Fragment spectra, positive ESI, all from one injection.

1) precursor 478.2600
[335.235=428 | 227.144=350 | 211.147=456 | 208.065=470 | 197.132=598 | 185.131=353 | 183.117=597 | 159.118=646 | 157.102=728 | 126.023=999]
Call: Composition C26H40NO5S+; not identified further. Eluted at 3.6 min.
Peak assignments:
126.023 C2H8NO3S+
157.102 C12H13+
159.118 C12H15+
183.117 C14H15+
185.131 C14H17+
197.132 C15H17+
208.065 C7H14NO4S+
211.147 C16H19+
335.235 C24H31O+

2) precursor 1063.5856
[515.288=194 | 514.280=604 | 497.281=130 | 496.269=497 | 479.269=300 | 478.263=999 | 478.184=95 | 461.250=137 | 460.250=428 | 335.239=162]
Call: Composition C52H91N2O16S2+; not identified further. Eluted at 3.7 min.

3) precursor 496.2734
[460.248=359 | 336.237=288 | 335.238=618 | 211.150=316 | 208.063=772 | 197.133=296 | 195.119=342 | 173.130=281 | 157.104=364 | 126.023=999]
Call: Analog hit: taurohyocholic acid | CC(CCC(=O)NCCS(=O)(=O)O)C1CCC2C3C(O)C(O)C4CC(O)CCC4(C)C3CCC12C | [M+H-H2O]+ | delta -2.0157 | -H2. That gives C26H42NO6S+. The formula is firmer than the structure. Eluted at 3.3 min.
Peak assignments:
126.023 C2H8NO3S+
157.104 C9H17S+
197.133 C15H17+
208.063 C7H14NO4S+
460.248 C26H38NO4S+ loss of 2 H2O

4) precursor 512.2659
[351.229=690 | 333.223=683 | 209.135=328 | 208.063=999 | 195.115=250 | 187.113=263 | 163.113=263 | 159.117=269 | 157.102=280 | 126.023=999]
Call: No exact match. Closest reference: taurohyocholic acid, CC(CCC(=O)NCCS(=O)(=O)O)C1CCC2C3C(O)C(O)C4CC(O)CCC4(C)C3CCC12C ([M+H]+ 516.2990), shifted by -4.0313 (-H4). Ion C26H42NO7S+, neutral C26H41NO7S. The scaffold is a hypothesis. Eluted at 3.1 min.
Peak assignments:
126.023 C2H8NO3S+
157.102 C12H13+
159.117 C12H15+
187.113 C13H15O+
195.115 C15H15+
208.063 C7H14NO4S+
351.229 C24H31O2+

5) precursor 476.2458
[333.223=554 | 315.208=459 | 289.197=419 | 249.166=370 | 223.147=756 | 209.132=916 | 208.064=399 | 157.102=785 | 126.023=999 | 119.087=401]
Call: Tentative composition C26H38NO5S+. Eluted at 3.1 min.
Peak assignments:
119.087 C9H11+
126.023 C2H8NO3S+
157.102 C12H13+
208.064 C7H14NO4S+
209.132 C16H17+
223.147 C17H19+
315.208 C24H27+

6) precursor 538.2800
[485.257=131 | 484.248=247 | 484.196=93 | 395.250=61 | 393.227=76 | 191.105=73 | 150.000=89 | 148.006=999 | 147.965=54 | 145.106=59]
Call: Level 3: C26H45NO7S | [M+Na]+ | Taurocholic acid or isomer | CC(CCC(O)=NCCS(=O)(=O)O)C1CCC2C3C(O)CC4CC(O)CCC4(C)C3CC(O)C12C. Eluted at 3.5 min.
Peak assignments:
148.006 C4H6NO3S+

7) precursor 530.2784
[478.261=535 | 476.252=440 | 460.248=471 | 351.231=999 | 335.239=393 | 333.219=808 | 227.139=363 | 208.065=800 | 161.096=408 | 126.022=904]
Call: C26H44NO8S+; most likely C26H43NO8S as [M+H]+. No structure assigned. Eluted at 3.6 min.
Peak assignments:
126.022 C2H8NO3S+
161.096 C11H13O+
208.065 C7H14NO4S+
333.219 C24H29O+
351.231 C24H31O2+
Possible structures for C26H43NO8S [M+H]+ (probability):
CC(C=CC(=O)NCCS(=O)(=O)O)C1CCC2C3C(O)C(O)C4CC(O)CCC4(C)C3CC(O)C12C, p=10%
none of these, p=90%

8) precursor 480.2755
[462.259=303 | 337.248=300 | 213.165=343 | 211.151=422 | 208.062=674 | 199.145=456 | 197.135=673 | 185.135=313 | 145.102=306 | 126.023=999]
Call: Tentative composition C26H42NO5S+. Eluted at 3.4 min.
Peak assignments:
126.023 C2H8NO3S+
145.102 C11H13+
185.135 C11H21S+
197.135 C12H21S+

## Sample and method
Source given for the study: animalia
Mass spectrometer: maXis
Preparation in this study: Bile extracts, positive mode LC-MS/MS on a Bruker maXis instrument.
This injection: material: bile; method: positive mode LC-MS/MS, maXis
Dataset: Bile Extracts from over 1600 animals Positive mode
Keywords: Bile Acids, Animals, Bile Salts
Repository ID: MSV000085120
